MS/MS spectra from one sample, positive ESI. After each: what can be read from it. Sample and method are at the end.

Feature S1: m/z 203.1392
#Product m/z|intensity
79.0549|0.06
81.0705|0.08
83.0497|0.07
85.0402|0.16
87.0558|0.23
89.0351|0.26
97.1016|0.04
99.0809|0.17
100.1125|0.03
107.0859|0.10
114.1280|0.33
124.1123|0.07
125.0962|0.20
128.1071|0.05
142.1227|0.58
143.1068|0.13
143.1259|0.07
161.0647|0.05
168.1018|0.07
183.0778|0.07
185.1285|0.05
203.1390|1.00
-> Ion formula C9H19N2O3+; adduct and structure open. Confidence 0.99. Retention 119 s.
Peak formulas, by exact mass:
79.0549: C6H7+
81.0705: C6H9+
83.0497: C5H7O+
85.0402: C3H5N2O+
87.0558: C3H7N2O+
89.0351: C2H5N2O2+
97.1016: C7H13+
99.0809: C6H11O+
100.1125: C6H14N+
107.0859: C8H11+ loss of CH8N2O3
114.1280: C7H16N+ loss of C2H3NO3
124.1123: C8H14N+ loss of CH5NO3
128.1071: C7H14NO+ loss of C2H5NO2
142.1227: C8H16NO+ loss of CH3NO2
143.1068: C8H15O2+ loss of CH4N2O
168.1018: C9H14NO2+ loss of H2O + NH3
185.1285: C9H17N2O2+ loss of H2O
203.1390: C9H19N2O3+ precursor

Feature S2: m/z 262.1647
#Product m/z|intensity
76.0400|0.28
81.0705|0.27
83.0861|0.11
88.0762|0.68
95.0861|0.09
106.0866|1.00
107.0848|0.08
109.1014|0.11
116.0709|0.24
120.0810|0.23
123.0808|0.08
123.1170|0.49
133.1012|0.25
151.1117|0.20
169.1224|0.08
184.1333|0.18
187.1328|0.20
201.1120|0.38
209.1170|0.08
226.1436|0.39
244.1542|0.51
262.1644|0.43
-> Ion formula C12H24NO5+; adduct and structure open. Confidence 1.00. Retention 114 s.
Peak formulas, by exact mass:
76.0400: C2H6NO2+
81.0705: C6H9+
83.0861: C6H11+
88.0762: C4H10NO+
95.0861: C7H11+
106.0866: C4H12NO2+
107.0848: C8H11+
109.1014: C8H13+
116.0709: C5H10NO2+
120.0810: C8H10N+
123.1170: C9H15+
133.1012: C10H13+
151.1117: C10H15O+
169.1224: C10H17O2+ loss of C2H7NO3
184.1333: C10H18NO2+ loss of C2H6O3
187.1328: C10H19O3+ loss of C2H5NO2
201.1120: C10H17O4+ loss of C2H7NO
209.1170: C12H17O3+ loss of 2 H2O + NH3
226.1436: C12H20NO3+ loss of 2 H2O
244.1542: C12H22NO4+ loss of H2O
262.1644: C12H24NO5+ precursor

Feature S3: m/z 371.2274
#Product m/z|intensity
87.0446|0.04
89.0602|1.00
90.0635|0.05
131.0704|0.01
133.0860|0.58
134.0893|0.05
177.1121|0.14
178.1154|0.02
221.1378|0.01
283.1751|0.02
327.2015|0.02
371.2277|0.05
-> Ion formula C16H35O9+; adduct and structure open. Confidence 0.99. Retention 121 s.
Peak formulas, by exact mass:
89.0602: C4H9O2+
133.0860: C6H13O3+
177.1121: C8H17O4+
371.2277: C16H35O9+ precursor

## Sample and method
Sample origin: Homo sapiens
Instrument: Q Exactive
Study design: Swabs were taken from the skin of three volunteers and from surfaces of a car to map the chemistry of human habitats. The design compares body sites and car surfaces, with blanks as controls.
Preparation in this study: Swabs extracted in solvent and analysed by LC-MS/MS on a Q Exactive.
Run details: area: right; material: skin swab
Dataset: MS Group 3 through 3
